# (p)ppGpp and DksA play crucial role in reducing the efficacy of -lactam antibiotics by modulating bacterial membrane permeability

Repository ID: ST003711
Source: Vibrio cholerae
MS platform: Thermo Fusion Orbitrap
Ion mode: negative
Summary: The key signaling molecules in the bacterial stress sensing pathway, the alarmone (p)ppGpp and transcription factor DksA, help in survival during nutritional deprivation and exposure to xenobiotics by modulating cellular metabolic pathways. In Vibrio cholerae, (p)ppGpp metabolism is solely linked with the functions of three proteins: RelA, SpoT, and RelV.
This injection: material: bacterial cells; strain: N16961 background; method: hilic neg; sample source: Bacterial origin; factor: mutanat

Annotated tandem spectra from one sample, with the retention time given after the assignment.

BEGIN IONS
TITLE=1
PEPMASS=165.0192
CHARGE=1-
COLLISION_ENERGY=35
121.029 100 C7H5O2- (CO2 lost)
89.912 24
128.118 21
154.877 21
END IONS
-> Ion C8H5O4-, likely [M-H]- of C8H6O4; structure open. (p = 0.93). Retention 6.6 min.

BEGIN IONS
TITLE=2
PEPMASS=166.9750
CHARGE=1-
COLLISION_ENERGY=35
78.959 100 O3P- (C3H4O3 lost)
148.972 3
END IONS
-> Ion C3H4O6P-, likely [M-H]- of C3H5O6P; structure open. (p = 0.95). Retention 6.4 min.
Structure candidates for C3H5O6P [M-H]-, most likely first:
  Phosphoenolpyruvate, C=C(OP(=O)(O)O)C(=O)O 0.26
  none of these 0.74

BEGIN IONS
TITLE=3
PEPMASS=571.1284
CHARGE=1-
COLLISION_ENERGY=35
96.969 100 H2O4P-
229.011 95 C5H10O8P-
78.959 47 O3P-
211.001 20 C5H8O7P-
138.980 16 C2H4O5P-
END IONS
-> Best ion formula, uncertain: C17H32O19P-. This ion alone may not settle the call. (p = 0.87). Retention 6.2 min.

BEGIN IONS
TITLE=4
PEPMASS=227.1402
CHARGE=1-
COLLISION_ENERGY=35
130.087 100 C6H12NO2- (C5H7NO lost)
114.056 89 C5H8NO2-
227.140 43 C11H19N2O3- (precursor)
59.013 42 C2H3O2-
82.066 28 C5H8N-
82.029 20 C4H4NO-
151.960 15
END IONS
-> Ion C11H19N2O3-, likely [M-H]- of C11H20N2O3; structure open. Likely class: Carboxylic acids and derivatives. (p = 0.90). Retention 4.6 min.
Structure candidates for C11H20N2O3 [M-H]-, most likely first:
  Leucylproline, CC(C)CC(N)C(=O)N1CCCC1C(=O)O 0.30
  H-Ile-Pro-OH, CCC(C)C(N)C(=O)N1CCCC1C(=O)O 0.18
  none of these 0.52

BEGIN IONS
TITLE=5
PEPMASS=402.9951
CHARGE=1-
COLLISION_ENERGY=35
78.959 100 O3P- metaphosphate
158.925 60
402.994 29 C9H13N2O12P2- (precursor)
111.020 29 C4H3N2O2- (*n1ccc(=O)[nH]c1=O)
96.969 12 H2O4P- dihydrogen phosphate
134.047 11
272.957 8
305.017 7 C9H10N2O8P- (*P(=O)(O)OCC1OC(n2ccc(=O)[nH]c2=O)C(O)C1O)
384.983 7 C9H11N2O11P2- (H2O lost)
59.013 5
192.990 4 C5H6O6P-
223.743 4
287.681 4
323.260 3
END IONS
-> [M-H]-, C9H14N2O12P2, O=c1ccn(C2OC(COP(=O)(O)OP(=O)(O)O)C(O)C2O)c(=O)[nH]1, Uridine 5'-diphosphate [level 2]. Retention 6.3 min.

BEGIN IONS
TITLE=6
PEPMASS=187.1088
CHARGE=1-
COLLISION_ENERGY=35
169.098 100 C8H13N2O2- (H2O lost)
151.087 50 C8H11N2O- (2 H2O lost)
72.045 48 C3H6NO-
143.119 23 C7H15N2O- (CO2 lost)
141.103 20 C7H13N2O- (CH2O2 lost)
88.987 16
83.061 13 C4H7N2-
151.093 11
89.048 9
121.890 8
78.959 8
59.054 8
103.114 8
56.996 7
END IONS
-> Composition C8H15N2O3-; not identified further. (p = 1.00). Retention 6.5 min.

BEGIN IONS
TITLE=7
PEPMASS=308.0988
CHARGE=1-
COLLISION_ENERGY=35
128.035 100 C5H6NO3-
END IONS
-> Composition C11H18NO9-; not identified further. (p = 0.94). Retention 4.7 min.
Structure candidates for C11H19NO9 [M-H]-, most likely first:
  NC(CCC(=O)OC1OC(CO)C(O)C(O)C1O)C(=O)O 0.22
  NC(CCC(=O)O)C(=O)OCC(O)C(O)C(O)C(O)C=O 0.03
  none of these 0.75

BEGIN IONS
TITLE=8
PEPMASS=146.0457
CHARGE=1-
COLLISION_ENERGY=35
102.056 100 C4H8NO2- (CO2 lost)
128.035 39 C5H6NO3- (H2O lost)
146.045 12 C5H8NO4- (precursor)
74.024 10 C2H4NO2- glycinate
86.078 5
END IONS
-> C5H9NO4, seen as [M-H]-; assigned to glutamic acid, NC(CCC(=O)O)C(=O)O. Likely class: Carboxylic acids and derivatives. (p = 0.95). Retention 5.3 min.
Structure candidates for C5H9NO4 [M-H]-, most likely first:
  glutamic acid, NC(CCC(=O)O)C(=O)O 0.95
  none of these 0.05

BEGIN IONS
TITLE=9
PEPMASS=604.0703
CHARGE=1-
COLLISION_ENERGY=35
78.959 100 O3P-
604.069 77 C16H24N5O16P2- (precursor)
158.925 58
96.969 31 H2O4P-
424.006 28 C12H14N2O11P2-•
150.041 27 C5H4N5O-
344.040 21
272.956 17 C5H7O9P2-
442.017 14 C12H16N2O12P2-•
320.977 10
362.052 10
244.037 10
232.202 9
251.029 8
END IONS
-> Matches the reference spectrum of Guanosine diphosphate mannose. Formula C16H25N5O16P2, ion [M-H]-, structure C1(COP(=O)(O)OP(=O)(O)OC2OC(CO)C(O)C(O)C2O)OC(n2cnc3c(=O)nc(N)[nH]c32)C(O)C1O. No standard was run, so an isomer is possible. Retention 6.3 min.

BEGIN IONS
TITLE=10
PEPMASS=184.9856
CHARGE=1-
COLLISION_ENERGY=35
78.959 100 O3P-
96.969 57 H2O4P- (C3H4O3 lost)
END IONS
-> Composition C3H6O7P-; not identified further. (p = 1.00). Retention 6.3 min.

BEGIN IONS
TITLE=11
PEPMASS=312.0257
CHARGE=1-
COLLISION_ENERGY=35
214.048 100 C5H13NO6P- (H3PO4 lost)
78.959 46 O3P-
140.011 45 C2H7NO4P-
152.995 14 C3H6O5P-
END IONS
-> Formula only (level 4): ion C5H16NO10P2-; adduct uncertain. Retention 6.4 min.

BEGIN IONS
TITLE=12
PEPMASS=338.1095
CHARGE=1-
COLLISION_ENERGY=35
117.019 100 C4H5O4-
73.029 36 C3H5O2-
99.008 6 C4H3O3-
END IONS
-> Best ion formula, uncertain: C12H20NO10-. (p = 0.58). Retention 5.1 min.
